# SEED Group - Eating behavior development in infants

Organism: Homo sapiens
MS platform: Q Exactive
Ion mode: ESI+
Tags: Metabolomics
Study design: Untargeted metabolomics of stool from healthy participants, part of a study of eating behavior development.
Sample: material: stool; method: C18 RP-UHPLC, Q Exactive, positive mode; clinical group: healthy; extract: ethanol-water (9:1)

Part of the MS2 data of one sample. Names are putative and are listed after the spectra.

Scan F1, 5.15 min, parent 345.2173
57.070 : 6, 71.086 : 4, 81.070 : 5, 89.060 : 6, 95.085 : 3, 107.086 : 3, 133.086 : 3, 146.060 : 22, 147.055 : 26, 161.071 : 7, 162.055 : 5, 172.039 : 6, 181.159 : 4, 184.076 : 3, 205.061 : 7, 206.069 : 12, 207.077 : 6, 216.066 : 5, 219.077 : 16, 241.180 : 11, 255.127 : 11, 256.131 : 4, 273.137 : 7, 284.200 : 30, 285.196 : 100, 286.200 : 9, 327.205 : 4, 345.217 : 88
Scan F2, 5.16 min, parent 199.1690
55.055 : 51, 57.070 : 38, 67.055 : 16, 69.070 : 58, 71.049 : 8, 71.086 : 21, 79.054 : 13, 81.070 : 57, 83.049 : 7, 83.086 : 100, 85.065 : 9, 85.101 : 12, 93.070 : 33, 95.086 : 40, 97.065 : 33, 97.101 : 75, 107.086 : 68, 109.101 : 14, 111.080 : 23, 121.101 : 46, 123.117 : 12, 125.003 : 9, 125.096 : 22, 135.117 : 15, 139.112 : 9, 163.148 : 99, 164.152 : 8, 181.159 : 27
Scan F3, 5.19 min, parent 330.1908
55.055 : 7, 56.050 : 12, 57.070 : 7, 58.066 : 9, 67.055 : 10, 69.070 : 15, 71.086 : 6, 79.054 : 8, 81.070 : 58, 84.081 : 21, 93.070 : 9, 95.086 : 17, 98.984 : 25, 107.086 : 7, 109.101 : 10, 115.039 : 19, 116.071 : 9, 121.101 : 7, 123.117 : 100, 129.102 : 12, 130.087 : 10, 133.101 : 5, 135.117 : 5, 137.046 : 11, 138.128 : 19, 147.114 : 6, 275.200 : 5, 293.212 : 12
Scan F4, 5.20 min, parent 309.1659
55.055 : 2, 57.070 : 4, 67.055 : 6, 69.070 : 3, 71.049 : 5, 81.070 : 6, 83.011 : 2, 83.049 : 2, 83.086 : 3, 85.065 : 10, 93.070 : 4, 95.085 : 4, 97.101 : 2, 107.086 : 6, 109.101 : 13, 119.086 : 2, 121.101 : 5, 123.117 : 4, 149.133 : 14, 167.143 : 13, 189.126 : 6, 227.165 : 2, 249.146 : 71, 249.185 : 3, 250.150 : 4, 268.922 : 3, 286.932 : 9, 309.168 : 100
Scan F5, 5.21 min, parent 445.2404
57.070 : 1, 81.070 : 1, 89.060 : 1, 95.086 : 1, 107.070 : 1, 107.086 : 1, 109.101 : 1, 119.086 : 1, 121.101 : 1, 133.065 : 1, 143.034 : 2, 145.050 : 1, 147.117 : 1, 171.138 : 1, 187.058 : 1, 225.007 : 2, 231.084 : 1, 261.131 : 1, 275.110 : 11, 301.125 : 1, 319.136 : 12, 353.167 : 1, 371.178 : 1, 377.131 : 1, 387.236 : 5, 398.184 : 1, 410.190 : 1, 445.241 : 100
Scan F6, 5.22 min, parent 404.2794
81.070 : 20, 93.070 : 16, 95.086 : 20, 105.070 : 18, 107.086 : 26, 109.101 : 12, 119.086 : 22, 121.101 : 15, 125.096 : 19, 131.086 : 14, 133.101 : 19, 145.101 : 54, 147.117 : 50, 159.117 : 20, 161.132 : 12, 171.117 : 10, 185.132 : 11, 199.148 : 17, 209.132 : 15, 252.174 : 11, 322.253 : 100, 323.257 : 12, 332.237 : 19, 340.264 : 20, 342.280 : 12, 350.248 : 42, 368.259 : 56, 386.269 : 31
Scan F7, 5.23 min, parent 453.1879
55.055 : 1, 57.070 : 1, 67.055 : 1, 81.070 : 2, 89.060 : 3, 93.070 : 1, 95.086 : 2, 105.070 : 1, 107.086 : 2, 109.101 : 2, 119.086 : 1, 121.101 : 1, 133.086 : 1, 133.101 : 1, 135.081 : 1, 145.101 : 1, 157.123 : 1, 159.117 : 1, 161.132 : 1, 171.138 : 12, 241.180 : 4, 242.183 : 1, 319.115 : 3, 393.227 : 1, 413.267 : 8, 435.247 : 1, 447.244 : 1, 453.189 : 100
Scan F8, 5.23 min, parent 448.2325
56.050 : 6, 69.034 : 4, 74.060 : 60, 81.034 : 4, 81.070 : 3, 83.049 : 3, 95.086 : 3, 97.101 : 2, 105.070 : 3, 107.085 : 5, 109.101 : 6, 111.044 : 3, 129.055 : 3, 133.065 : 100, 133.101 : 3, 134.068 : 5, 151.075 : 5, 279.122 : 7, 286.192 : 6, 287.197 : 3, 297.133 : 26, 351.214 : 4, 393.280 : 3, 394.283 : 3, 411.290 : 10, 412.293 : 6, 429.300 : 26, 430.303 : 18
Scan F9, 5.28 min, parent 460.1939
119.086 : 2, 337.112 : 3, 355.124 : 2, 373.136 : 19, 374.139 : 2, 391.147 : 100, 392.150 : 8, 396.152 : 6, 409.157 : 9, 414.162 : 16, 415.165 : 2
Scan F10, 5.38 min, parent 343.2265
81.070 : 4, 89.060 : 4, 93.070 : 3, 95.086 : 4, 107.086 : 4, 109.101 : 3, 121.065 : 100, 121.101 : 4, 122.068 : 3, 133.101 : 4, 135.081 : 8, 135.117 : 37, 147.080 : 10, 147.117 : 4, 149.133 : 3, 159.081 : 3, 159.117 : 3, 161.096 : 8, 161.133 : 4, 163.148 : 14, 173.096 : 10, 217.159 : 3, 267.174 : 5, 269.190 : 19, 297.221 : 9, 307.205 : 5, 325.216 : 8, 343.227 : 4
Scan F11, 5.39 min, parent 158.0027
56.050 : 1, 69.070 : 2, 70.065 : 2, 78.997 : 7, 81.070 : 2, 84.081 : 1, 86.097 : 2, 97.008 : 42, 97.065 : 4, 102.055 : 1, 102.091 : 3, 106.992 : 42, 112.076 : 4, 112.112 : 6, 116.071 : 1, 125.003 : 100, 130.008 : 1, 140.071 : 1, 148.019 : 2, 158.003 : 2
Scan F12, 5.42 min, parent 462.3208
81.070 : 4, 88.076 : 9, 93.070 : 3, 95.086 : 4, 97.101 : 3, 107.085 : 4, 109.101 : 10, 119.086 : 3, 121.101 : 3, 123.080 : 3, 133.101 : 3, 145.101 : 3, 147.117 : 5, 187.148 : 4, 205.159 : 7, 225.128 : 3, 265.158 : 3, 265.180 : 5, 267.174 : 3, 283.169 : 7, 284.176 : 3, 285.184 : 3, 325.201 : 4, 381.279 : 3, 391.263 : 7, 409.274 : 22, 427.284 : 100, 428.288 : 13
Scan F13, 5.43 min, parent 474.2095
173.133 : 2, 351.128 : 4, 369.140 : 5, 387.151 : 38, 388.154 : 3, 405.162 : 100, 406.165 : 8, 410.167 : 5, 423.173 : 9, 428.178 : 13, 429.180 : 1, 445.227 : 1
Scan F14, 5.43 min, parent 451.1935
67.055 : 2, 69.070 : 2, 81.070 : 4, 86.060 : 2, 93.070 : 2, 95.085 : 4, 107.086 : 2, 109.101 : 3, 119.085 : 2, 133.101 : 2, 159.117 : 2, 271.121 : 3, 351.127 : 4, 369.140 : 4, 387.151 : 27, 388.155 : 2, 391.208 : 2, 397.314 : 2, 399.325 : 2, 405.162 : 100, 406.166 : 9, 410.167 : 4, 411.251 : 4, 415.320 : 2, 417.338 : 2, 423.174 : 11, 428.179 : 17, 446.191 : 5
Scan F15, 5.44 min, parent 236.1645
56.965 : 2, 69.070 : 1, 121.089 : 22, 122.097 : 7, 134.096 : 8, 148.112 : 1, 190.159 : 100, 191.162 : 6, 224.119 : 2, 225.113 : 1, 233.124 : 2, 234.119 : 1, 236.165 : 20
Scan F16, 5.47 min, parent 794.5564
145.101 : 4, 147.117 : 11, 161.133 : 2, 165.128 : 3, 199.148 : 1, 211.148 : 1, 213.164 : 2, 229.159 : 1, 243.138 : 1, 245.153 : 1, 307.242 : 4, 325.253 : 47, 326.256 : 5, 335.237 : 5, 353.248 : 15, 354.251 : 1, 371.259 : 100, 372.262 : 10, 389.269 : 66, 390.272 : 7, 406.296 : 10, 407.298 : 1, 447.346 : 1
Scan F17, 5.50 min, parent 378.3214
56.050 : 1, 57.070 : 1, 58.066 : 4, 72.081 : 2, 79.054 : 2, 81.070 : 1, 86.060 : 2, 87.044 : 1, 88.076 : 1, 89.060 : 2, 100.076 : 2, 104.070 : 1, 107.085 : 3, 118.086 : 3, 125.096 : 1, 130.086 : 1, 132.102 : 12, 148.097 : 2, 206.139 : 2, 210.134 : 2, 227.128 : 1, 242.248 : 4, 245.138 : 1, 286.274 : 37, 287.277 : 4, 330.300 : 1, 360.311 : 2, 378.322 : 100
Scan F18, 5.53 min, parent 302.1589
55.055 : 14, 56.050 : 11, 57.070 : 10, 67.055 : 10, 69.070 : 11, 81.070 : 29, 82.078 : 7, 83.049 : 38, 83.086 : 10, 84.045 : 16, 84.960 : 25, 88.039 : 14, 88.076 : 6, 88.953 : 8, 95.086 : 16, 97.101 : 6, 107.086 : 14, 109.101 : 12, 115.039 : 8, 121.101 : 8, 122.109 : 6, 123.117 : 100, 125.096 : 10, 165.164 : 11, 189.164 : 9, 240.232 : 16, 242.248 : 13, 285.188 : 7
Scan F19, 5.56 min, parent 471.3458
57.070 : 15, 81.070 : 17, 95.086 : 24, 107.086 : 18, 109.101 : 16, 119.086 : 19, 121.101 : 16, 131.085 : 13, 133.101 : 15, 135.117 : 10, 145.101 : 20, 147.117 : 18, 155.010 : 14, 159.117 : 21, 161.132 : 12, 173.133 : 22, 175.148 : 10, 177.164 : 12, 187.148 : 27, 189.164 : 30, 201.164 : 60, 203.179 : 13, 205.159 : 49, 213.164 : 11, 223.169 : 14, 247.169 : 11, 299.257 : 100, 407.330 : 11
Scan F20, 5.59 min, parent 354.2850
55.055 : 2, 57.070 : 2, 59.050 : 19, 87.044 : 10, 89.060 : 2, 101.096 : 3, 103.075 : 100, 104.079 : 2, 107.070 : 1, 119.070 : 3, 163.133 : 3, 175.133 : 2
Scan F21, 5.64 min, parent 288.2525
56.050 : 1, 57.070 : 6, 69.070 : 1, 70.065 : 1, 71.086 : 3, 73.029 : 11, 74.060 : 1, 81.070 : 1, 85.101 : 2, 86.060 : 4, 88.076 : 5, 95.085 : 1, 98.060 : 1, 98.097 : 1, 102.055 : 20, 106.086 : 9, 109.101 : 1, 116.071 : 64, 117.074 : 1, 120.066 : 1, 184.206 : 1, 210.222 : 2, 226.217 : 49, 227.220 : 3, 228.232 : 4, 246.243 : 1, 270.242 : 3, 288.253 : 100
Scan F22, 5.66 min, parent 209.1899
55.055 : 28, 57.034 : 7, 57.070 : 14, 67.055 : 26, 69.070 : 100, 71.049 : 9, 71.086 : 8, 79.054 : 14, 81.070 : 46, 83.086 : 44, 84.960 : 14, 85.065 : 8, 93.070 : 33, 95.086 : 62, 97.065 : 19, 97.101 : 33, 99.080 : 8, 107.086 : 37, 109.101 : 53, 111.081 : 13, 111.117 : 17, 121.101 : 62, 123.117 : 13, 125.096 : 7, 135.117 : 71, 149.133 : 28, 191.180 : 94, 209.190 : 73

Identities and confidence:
F1 (345.2173): Ion C20H29N2O3+, likely [M+H]+ of C20H28N2O3; structure open.
Peak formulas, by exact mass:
57.070 = C4H9+
81.070 = C6H9+
146.060 = C9H8NO+ (loss of C11H21NO2)
147.055 = C8H7N2O+ (loss of C12H22O2)
161.071 = C9H9N2O+ (loss of C11H20O2)
162.055 = C9H8NO2+ (loss of C11H21NO)
172.039 = C10H6NO2+ (loss of C10H23NO)
205.061 = C10H9N2O3+ (loss of C10H20)
206.069 = C10H10N2O3+•
207.077 = C10H11N2O3+ (loss of C10H18)
216.066 = C12H10NO3+ (loss of C8H19N)
219.077 = C11H11N2O3+ (loss of C9H18)
241.180 = C14H25O3+ (loss of C6H4N2)
255.127 = C16H17NO2+•
284.200 = C19H26NO+ (loss of CH3NO2)
285.196 = C18H25N2O+ (loss of C2H4O2)
327.205 = C20H27N2O2+ (loss of H2O)
345.217 = C20H29N2O3+ precursor
F2 (199.1690): Composition C12H23O2+; not identified further. (p = 1.00).
Peak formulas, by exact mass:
55.055 = C4H7+ (loss of C8H16O2)
57.070 = C4H9+ (loss of C8H14O2)
67.055 = C5H7+ (loss of C7H16O2)
69.070 = C5H9+ (loss of C7H14O2)
71.049 = C4H7O+ (loss of C8H16O)
71.086 = C5H11+ (loss of C7H12O2)
79.054 = C6H7+ (loss of C6H16O2)
81.070 = C6H9+ (loss of C6H14O2)
83.049 = C5H7O+ (loss of C7H16O)
83.086 = C6H11+ (loss of C6H12O2)
85.065 = C5H9O+ (loss of C7H14O)
85.101 = C6H13+ (loss of C6H10O2)
93.070 = C7H9+ (loss of C5H14O2)
95.086 = C7H11+ (loss of C5H12O2)
97.065 = C6H9O+ (loss of C6H14O)
97.101 = C7H13+ (loss of C5H10O2)
107.086 = C8H11+ (loss of C4H12O2)
109.101 = C8H13+ (loss of C4H10O2)
111.080 = C7H11O+ (loss of C5H12O)
121.101 = C9H13+ (loss of C3H10O2)
123.117 = C9H15+ (loss of C3H8O2)
125.096 = C8H13O+ (loss of C4H10O)
135.117 = C10H15+ (loss of C2H8O2)
139.112 = C9H15O+ (loss of C3H8O)
163.148 = C12H19+ (loss of 2 H2O)
181.159 = C12H21O+ (loss of H2O)
Ranked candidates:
5-Dodecanolide, CCCCCCCC1CCCC(=O)O1 as [M+H]+ 0.09
3-hydroxylauric acid, CCCCCCCCCC(O)CC(=O)O as [M+H-H2O]+ 0.06
12-Hydroxy lauric acid, O=C(O)CCCCCCCCCCCO as [M+H-H2O]+ 0.04
not listed 0.81
F3 (330.1908): Ion C16H28NO6+, likely [M+H]+ of C16H27NO6; structure open. Class: Fatty Acyls.
Peak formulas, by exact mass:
55.055 = C4H7+
56.050 = C3H6N+
57.070 = C4H9+
58.066 = C3H8N+
67.055 = C5H7+
69.070 = C5H9+
71.086 = C5H11+
79.054 = C6H7+
81.070 = C6H9+
84.081 = C5H10N+
93.070 = C7H9+
95.086 = C7H11+
107.086 = C8H11+
109.101 = C8H13+
115.039 = C5H7O3+
116.071 = C5H10NO2+
121.101 = C9H13+
123.117 = C9H15+
130.087 = C6H12NO2+
135.117 = C10H15+ (loss of C6H13NO6)
138.128 = C9H16N+ (loss of C7H12O6)
F4 (309.1659): Tentative composition C15H26NaO5+.
Peak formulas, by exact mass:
57.070 = C4H9+
67.055 = C5H7+
71.049 = C4H7O+
81.070 = C6H9+
83.086 = C6H11+
85.065 = C5H9O+
93.070 = C7H9+
95.085 = C7H11+
107.086 = C8H11+
109.101 = C8H13+
121.101 = C9H13+ (loss of C6H13NaO5)
123.117 = C9H15+ (loss of C6H11NaO5)
149.133 = C11H17+ (loss of C4H9NaO5)
167.143 = C11H19O+ (loss of C4H7NaO4)
189.126 = C11H18NaO+ (loss of C4H8O4)
249.146 = C13H22NaO3+ (loss of C2H4O2)
309.168 = C15H26NaO5+ precursor
F5 (445.2404): Ion C20H38NaO9+, likely [M+Na]+ of C20H38O9; structure open.
Peak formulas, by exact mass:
57.070 = C4H9+
81.070 = C6H9+
89.060 = C4H9O2+
95.086 = C7H11+
107.070 = C4H11O3+
107.086 = C8H11+
109.101 = C8H13+
119.086 = C9H11+
121.101 = C9H13+
133.065 = C9H9O+
143.034 = C6H7O4+
145.050 = C6H9O4+
147.117 = C11H15+
171.138 = C10H19O2+
187.058 = C6H12NaO5+
231.084 = C8H16NaO6+
261.131 = C10H22NaO6+ (loss of C10H16O3)
275.110 = C10H20NaO7+ (loss of C10H18O2)
301.125 = C12H22NaO7+ (loss of C8H16O2)
319.136 = C12H24NaO8+ (loss of C8H14O)
445.241 = C20H38NaO9+ precursor
Ranked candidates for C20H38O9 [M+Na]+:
CCCCCCCC(=O)OCCOCCOCCOCCOCCOCC(=O)O 0.49
CCCCC(CC)C(=O)OCCOCCOCCOCCOCCOCC(=O)O 0.22
not listed 0.29
F6 (404.2794): Ion C24H38NO4+, likely [M+H]+ of C24H37NO4; structure open. Class: Steroids and steroid derivatives.
Peak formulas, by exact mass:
81.070 = C6H9+
93.070 = C7H9+
95.086 = C7H11+
105.070 = C8H9+
107.086 = C8H11+
109.101 = C8H13+
119.086 = C9H11+
121.101 = C9H13+
125.096 = C8H13O+
131.086 = C10H11+
145.101 = C11H13+
147.117 = C11H15+
159.117 = C12H15+
161.132 = C12H17+
171.117 = C13H15+
185.132 = C14H17+
199.148 = C15H19+
209.132 = C16H17+ (loss of C8H21NO4)
322.253 = C23H32N+ (loss of CH6O4)
332.237 = C24H30N+ (loss of H8O4)
340.264 = C23H34NO+ (loss of CH2O2 + H2O)
342.280 = C23H36NO+ (loss of CH2O3)
350.248 = C24H32NO+ (loss of 3 H2O)
368.259 = C24H34NO2+ (loss of 2 H2O)
386.269 = C24H36NO3+ (loss of H2O)
F7 (453.1879): Ion C24H30NaO7+, likely [M+Na]+ of C24H30O7; structure open. This ion alone may not settle the call.
Peak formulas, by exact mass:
55.055 = C4H7+
57.070 = C4H9+
67.055 = C5H7+
81.070 = C6H9+
93.070 = C7H9+
95.086 = C7H11+
105.070 = C8H9+
107.086 = C8H11+
109.101 = C8H13+
119.086 = C9H11+
121.101 = C9H13+
135.081 = C9H11O+
145.101 = C11H13+
157.123 = C9H17O2+
159.117 = C12H15+
161.132 = C12H17+
171.138 = C10H19O2+
241.180 = C14H25O3+
319.115 = C15H20NaO6+ (loss of C9H10O)
453.189 = C24H30NaO7+ precursor
F8 (448.2325): Composition C24H34NO7+; not identified further. (p = 0.98).
Peak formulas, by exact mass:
81.034 = C5H5O+
107.085 = C8H11+
109.101 = C8H13+
133.065 = C9H9O+
151.075 = C9H11O2+
279.122 = C15H19O5+ (loss of C9H15NO2)
297.133 = C15H21O6+ (loss of C9H13NO)
F9 (460.1939): No confident match or formula.
F10 (343.2265): Ion C22H31O3+, likely [M+H]+ of C22H30O3; structure open. Class: Steroids and steroid derivatives.
Peak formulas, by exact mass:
81.070 = C6H9+
107.086 = C8H11+
121.065 = C8H9O+
135.081 = C9H11O+
135.117 = C10H15+
147.080 = C10H11O+ (loss of C12H20O2)
147.117 = C11H15+ (loss of C11H16O3)
161.096 = C11H13O+ (loss of C11H18O2)
163.148 = C12H19+ (loss of C10H12O3)
173.096 = C12H13O+ (loss of C10H18O2)
267.174 = C19H23O+ (loss of C3H8O2)
269.190 = C19H25O+ (loss of C3H6O2)
297.221 = C21H29O+ (loss of CH2O2)
307.205 = C22H27O+ (loss of 2 H2O)
325.216 = C22H29O2+ (loss of H2O)
343.227 = C22H31O3+ precursor
Ranked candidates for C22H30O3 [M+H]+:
3-oxo-23,24-bisnorchola-1,4-dien-22-oate, CC(C(=O)O)C1CCC2C3CCC4=CC(=O)C=CC4(C)C3CCC12C 0.34
not listed 0.66
F11 (158.0027): Not annotated.
F12 (462.3208): Ion C27H44NO5+, likely [M+NH4]+ of C27H40O5; structure open.
Peak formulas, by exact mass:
81.070 = C6H9+
95.086 = C7H11+
109.101 = C8H13+
147.117 = C11H15+
187.148 = C14H19+
205.159 = C14H21O+
265.180 = C16H25O3+ (loss of C11H19NO2)
325.201 = C18H29O5+ (loss of C9H15N)
391.263 = C27H35O2+ (loss of H9NO3)
409.274 = C27H37O3+ (loss of 2 H2O + NH3)
427.284 = C27H39O4+ (loss of H2O + NH3)
F13 (474.2095): No confident match or formula.
F14 (451.1935): Unknown.
F15 (236.1645): Ion C14H22NO2+, likely [M+H]+ of C14H21NO2; structure open. Class: Carboxylic acids and derivatives.
Peak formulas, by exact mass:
121.089 = C8H11N+•
122.097 = C8H12N+ (loss of C6H10O2)
134.096 = C9H12N+ (loss of C5H10O2)
190.159 = C13H20N+ (loss of CH2O2)
236.165 = C14H22NO2+ precursor
Ranked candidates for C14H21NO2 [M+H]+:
2-(2,6-dimethylanilino)-4-methylpentanoic acid, Cc1cccc(C)c1NC(CC(C)C)C(=O)O 0.11
2-(3,5-dimethylanilino)-4-methylpentanoic acid, Cc1cc(C)cc(NC(CC(C)C)C(=O)O)c1 0.06
not listed 0.83
F16 (794.5564): Ion C48H76NO8+, likely [2M+NH4]+ of C24H36O4; structure open. Class: Steroids and steroid derivatives. This ion alone may not settle the call. (p = 0.90).
Peak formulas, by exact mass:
147.117 = C11H15+
325.253 = C23H33O+
335.237 = C24H31O+
353.248 = C24H33O2+
371.259 = C24H35O3+
389.269 = C24H37O4+
406.296 = C24H40NO4+
F17 (378.3214): Composition C20H44NO5+; not identified further.
Peak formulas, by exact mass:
58.066 = C3H8N+
72.081 = C4H10N+
79.054 = C6H7+
86.060 = C4H8NO+
100.076 = C5H10NO+
107.085 = C8H11+
118.086 = C5H12NO2+
132.102 = C6H14NO2+
148.097 = C6H14NO3+
206.139 = C9H20NO4+ (loss of C11H24O)
210.134 = C8H20NO5+ (loss of C12H24)
242.248 = C15H32NO+ (loss of C5H12O4)
286.274 = C17H36NO2+ (loss of C3H8O3)
330.300 = C19H40NO3+ (loss of CH4O2)
360.311 = C20H42NO4+ (loss of H2O)
378.322 = C20H44NO5+ precursor
F18 (302.1589): Composition C14H24NO6+; not identified further.
Peak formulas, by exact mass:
55.055 = C4H7+
56.050 = C3H6N+
57.070 = C4H9+
67.055 = C5H7+
69.070 = C5H9+
81.070 = C6H9+
83.049 = C5H7O+
83.086 = C6H11+
84.045 = C4H6NO+
88.039 = C3H6NO2+
88.076 = C4H10NO+
95.086 = C7H11+
97.101 = C7H13+
107.086 = C8H11+ (loss of C6H13NO6)
109.101 = C8H13+ (loss of C6H11NO6)
115.039 = C5H7O3+ (loss of C9H17NO3)
121.101 = C9H13+ (loss of C5H11NO6)
123.117 = C9H15+ (loss of C5H9NO6)
125.096 = C8H13O+ (loss of C6H11NO5)
165.164 = C12H21+ (loss of C2H3NO6)
F19 (471.3458): Composition C30H47O4+; not identified further. Class: Prenol lipids. (p = 1.00).
Peak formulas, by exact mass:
57.070 = C4H9+
81.070 = C6H9+
95.086 = C7H11+
107.086 = C8H11+
109.101 = C8H13+
119.086 = C9H11+
121.101 = C9H13+
131.085 = C10H11+
135.117 = C10H15+
145.101 = C11H13+
147.117 = C11H15+
159.117 = C12H15+
161.132 = C12H17+
173.133 = C13H17+
175.148 = C13H19+
177.164 = C13H21+
187.148 = C14H19+
189.164 = C14H21+
201.164 = C15H21+
203.179 = C15H23+
205.159 = C14H21O+
213.164 = C16H21+
223.169 = C14H23O2+
247.169 = C16H23O2+
299.257 = C18H35O3+ (loss of C12H12O)
407.330 = C29H43O+ (loss of CH2O2 + H2O)
F20 (354.2850): Ion C17H40NO6+, likely [M+NH4]+ of C17H36O6; structure open. Class: Organooxygen compounds. (p = 0.95).
Peak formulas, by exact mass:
59.050 = C3H7O+
87.044 = C4H7O2+
103.075 = C5H11O2+
Ranked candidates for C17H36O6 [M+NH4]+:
CCCCOCCOCCOCOCCOCCOCCCC 0.25
not listed 0.75
F21 (288.2525): Composition C16H34NO3+; not identified further.
Peak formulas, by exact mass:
57.070 = C4H9+
71.086 = C5H11+
73.029 = C3H5O2+
86.060 = C4H8NO+
88.076 = C4H10NO+
102.055 = C4H8NO2+ (loss of C12H26O)
106.086 = C4H12NO2+ (loss of C12H22O)
116.071 = C5H10NO2+ (loss of C11H24O)
226.217 = C14H28NO+ (loss of C2H6O2)
228.232 = C14H30NO+ (loss of C2H4O2)
270.242 = C16H32NO2+ (loss of H2O)
288.253 = C16H34NO3+ precursor
F22 (209.1899): Composition C14H25O+; not identified further. Class: Fatty Acyls. (p = 1.00).
Peak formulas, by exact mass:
55.055 = C4H7+ (loss of C10H18O)
57.034 = C3H5O+ (loss of C11H20)
57.070 = C4H9+ (loss of C10H16O)
67.055 = C5H7+ (loss of C9H18O)
69.070 = C5H9+ (loss of C9H16O)
71.049 = C4H7O+ (loss of C10H18)
71.086 = C5H11+ (loss of C9H14O)
79.054 = C6H7+ (loss of C8H18O)
81.070 = C6H9+ (loss of C8H16O)
83.086 = C6H11+ (loss of C8H14O)
85.065 = C5H9O+ (loss of C9H16)
93.070 = C7H9+ (loss of C7H16O)
95.086 = C7H11+ (loss of C7H14O)
97.065 = C6H9O+ (loss of C8H16)
97.101 = C7H13+ (loss of C7H12O)
99.080 = C6H11O+ (loss of C8H14)
107.086 = C8H11+ (loss of C6H14O)
109.101 = C8H13+ (loss of C6H12O)
111.081 = C7H11O+ (loss of C7H14)
111.117 = C8H15+ (loss of C6H10O)
121.101 = C9H13+ (loss of C5H12O)
123.117 = C9H15+ (loss of C5H10O)
125.096 = C8H13O+ (loss of C6H12)
135.117 = C10H15+ (loss of C4H10O)
149.133 = C11H17+ (loss of C3H8O)
191.180 = C14H23+ (loss of H2O)
209.190 = C14H25O+ precursor
